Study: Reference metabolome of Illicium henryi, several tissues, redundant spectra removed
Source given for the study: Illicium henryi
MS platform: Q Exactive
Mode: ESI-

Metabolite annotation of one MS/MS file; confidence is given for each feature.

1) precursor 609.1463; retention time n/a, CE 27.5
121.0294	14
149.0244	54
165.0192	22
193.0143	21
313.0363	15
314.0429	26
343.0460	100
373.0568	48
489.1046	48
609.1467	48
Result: C27H29O16-; most likely C27H30O16 as [M-H]-. No structure assigned. Estimated probability 0.99.
Annotated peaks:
609.1467 C27H29O16- precursor
489.1046 C23H21O12-
373.0568 C18H13O9-
343.0460 C17H11O8-
314.0429 C16H10O7-•
313.0363 C16H9O7-
193.0143 C9H5O5-
165.0192 C8H5O4-
149.0244 C8H5O3-
121.0294 C7H5O2-

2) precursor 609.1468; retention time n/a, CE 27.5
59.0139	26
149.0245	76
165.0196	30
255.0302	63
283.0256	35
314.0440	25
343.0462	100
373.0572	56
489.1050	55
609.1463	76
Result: C27H29O16-; most likely C27H30O16 as [M-H]-. No structure assigned. Estimated probability 0.98.
Annotated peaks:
609.1463 C27H29O16- precursor
489.1050 C23H21O12-
373.0572 C18H13O9-
343.0462 C17H11O8-
314.0440 C16H10O7-•
165.0196 C8H5O4-
149.0245 C8H5O3-
59.0139 C2H3O2-

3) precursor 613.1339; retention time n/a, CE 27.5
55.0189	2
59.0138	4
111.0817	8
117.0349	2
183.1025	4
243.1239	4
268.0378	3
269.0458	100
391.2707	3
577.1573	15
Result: Rhoifolin, CC1OC(OC2C(Oc3cc(O)c4c(=O)cc(-c5ccc(O)cc5)oc4c3)OC(CO)C(O)C2O)C(O)C(O)C1O or a close isomer (C27H30O14, [M+Cl]-). Likely class: Flavonoids. Estimated probability 0.91.
Chance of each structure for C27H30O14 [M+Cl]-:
0.47 Rhoifolin, CC1OC(OC2C(Oc3cc(O)c4c(=O)cc(-c5ccc(O)cc5)oc4c3)OC(CO)C(O)C2O)C(O)C(O)C1O
0.18 Isorhoifolin, CC1OC(OCC2OC(Oc3cc(O)c4c(=O)cc(-c5ccc(O)cc5)oc4c3)C(O)C(O)C2O)C(O)C(O)C1O
0.07 CC1OC(Oc2ccc(-c3cc(=O)c4c(O)cc(OC5OC(CO)C(O)C(O)C5O)cc4o3)cc2)C(O)C(O)C1O
0.28 something else
Annotated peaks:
577.1573 C27H29O14- (loss of HCl)
269.0458 C15H9O5-
243.1239 C12H19O5-
111.0817 C7H11O-

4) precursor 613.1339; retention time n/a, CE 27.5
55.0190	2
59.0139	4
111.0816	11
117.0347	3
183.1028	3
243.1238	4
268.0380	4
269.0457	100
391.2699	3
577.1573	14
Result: Rhoifolin, CC1OC(OC2C(Oc3cc(O)c4c(=O)cc(-c5ccc(O)cc5)oc4c3)OC(CO)C(O)C2O)C(O)C(O)C1O or a close isomer (C27H30O14, [M+Cl]-). Estimated probability 0.91.
Chance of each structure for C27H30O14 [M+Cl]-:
0.47 Rhoifolin, CC1OC(OC2C(Oc3cc(O)c4c(=O)cc(-c5ccc(O)cc5)oc4c3)OC(CO)C(O)C2O)C(O)C(O)C1O
0.18 Isorhoifolin, CC1OC(OCC2OC(Oc3cc(O)c4c(=O)cc(-c5ccc(O)cc5)oc4c3)C(O)C(O)C2O)C(O)C(O)C1O
0.07 CC1OC(Oc2ccc(-c3cc(=O)c4c(O)cc(OC5OC(CO)C(O)C(O)C5O)cc4o3)cc2)C(O)C(O)C1O
0.28 something else
Annotated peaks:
577.1573 C27H29O14- (loss of HCl)
269.0457 C15H9O5-
111.0816 C7H11O-
59.0139 C2H3O2-

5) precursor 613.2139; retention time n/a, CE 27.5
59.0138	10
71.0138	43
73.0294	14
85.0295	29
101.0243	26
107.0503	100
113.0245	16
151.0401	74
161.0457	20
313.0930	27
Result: Composition C28H37O15-; not identified further. Estimated probability 0.99.
Annotated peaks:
313.0930 C14H17O8-
161.0457 C6H9O5-
151.0401 C8H7O3-
113.0245 C5H5O3-
107.0503 C7H7O-
101.0243 C4H5O3-
85.0295 C4H5O2-
73.0294 C3H5O2-
71.0138 C3H3O2-
59.0138 C2H3O2-

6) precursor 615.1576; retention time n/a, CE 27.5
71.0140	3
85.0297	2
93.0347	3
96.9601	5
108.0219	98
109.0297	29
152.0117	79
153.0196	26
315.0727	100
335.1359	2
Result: Level 4: C26H32O17 | [M-H]-.
Annotated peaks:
315.0727 C13H15O9-
153.0196 C7H5O4-
152.0117 C7H4O4-•
109.0297 C6H5O2-
108.0219 C6H4O2-•

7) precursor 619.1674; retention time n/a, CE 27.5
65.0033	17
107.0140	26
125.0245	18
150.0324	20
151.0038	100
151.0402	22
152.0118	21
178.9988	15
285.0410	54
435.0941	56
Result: C29H31O15-; most likely C29H32O15 as [M-H]-. No structure assigned. Estimated probability 0.72.
Annotated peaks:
435.0941 C20H19O11-
285.0410 C15H9O6-
152.0118 C7H4O4-•
151.0402 C8H7O3-
150.0324 C8H6O3-•
125.0245 C6H5O3-
65.0033 C4HO-

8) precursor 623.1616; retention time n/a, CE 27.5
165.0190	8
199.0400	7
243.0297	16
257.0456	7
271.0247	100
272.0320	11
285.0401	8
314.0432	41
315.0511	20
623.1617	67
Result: Tentative: isorhamnetin-3-O-rutinoside (C28H32O16, [M-H]-), COc1cc(-c2oc3cc(O)cc(O)c3c(=O)c2OC2OC(COC3OC(C)C(O)C(O)C3O)C(O)C(O)C2O)ccc1O, or a close isomer. Alternative with the same formula: COc1cc(-c2oc3cc(O)cc(O)c3c(=O)c2OCC2OC(OC3OC(C)C(O)C(O)C3O)C(O)C(O)C2O)ccc1O. (Flavonoids).
Annotated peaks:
623.1617 C28H31O16- precursor
315.0511 C16H11O7-
314.0432 C16H10O7-•
285.0401 C15H9O6-
257.0456 C14H9O5-
243.0297 C13H7O5-
199.0400 C12H7O3-

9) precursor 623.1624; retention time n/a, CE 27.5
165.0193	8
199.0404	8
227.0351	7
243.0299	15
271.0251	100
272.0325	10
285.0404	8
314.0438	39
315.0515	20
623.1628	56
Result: [M-H]- of C28H32O16. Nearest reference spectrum isorhamnetin-3-O-rutinoside, C1(O)C(Oc2c(-c3ccc(O)c(OC)c3)oc3cc(O)cc(O)c3c2=O)OC(COC2OC(C)C(O)C(O)C2O)C(O)C1O; the fit is partial, so an isomer is as likely. The spectrum does not separate it from COc1cc(-c2oc3cc(O)cc(O)c3c(=O)c2OCC2OC(OC3OC(C)C(O)C(O)C3O)C(O)C(O)C2O)ccc1O. Compound class: Phenylpropanoids and polyketides > Flavonoids.
Annotated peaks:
623.1628 C28H31O16- precursor
315.0515 C16H11O7-
314.0438 C16H10O7-•
285.0404 C15H9O6-
272.0325 C14H8O6-•
243.0299 C13H7O5-
227.0351 C13H7O4-
199.0404 C12H7O3-

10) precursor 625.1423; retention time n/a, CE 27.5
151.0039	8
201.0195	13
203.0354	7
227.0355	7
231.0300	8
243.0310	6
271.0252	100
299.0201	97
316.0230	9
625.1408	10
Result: C27H29O17-; most likely C27H30O17 as [M-H]-. No structure assigned. Likely class: Flavonoids. Estimated probability 0.97.
Annotated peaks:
625.1408 C27H29O17- precursor
243.0310 C13H7O5-
231.0300 C12H7O5-
227.0355 C13H7O4-
203.0354 C11H7O4-

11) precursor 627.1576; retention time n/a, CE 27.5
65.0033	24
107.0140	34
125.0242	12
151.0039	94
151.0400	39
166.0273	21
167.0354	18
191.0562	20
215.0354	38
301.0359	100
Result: C27H31O17-; most likely C27H32O17 as [M-H]-. No structure assigned. Likely class: Flavonoids. Estimated probability 0.97.
Annotated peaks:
301.0359 C15H9O7-
215.0354 C12H7O4-
191.0562 C7H11O6-
167.0354 C8H7O4-
166.0273 C8H6O4-•
151.0400 C8H7O3-
125.0242 C6H5O3-
65.0033 C4HO-

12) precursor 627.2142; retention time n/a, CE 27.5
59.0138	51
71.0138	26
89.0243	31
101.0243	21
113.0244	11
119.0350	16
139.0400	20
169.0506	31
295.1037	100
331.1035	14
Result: Ion formula probably C25H39O18-. Estimated probability 0.83.
Annotated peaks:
331.1035 C14H19O9-
295.1037 C11H19O9-
169.0506 C8H9O4-
139.0400 C7H7O3-
119.0350 C4H7O4-
113.0244 C5H5O3-
101.0243 C4H5O3-
89.0243 C3H5O3-
71.0138 C3H3O2-
59.0138 C2H3O2-
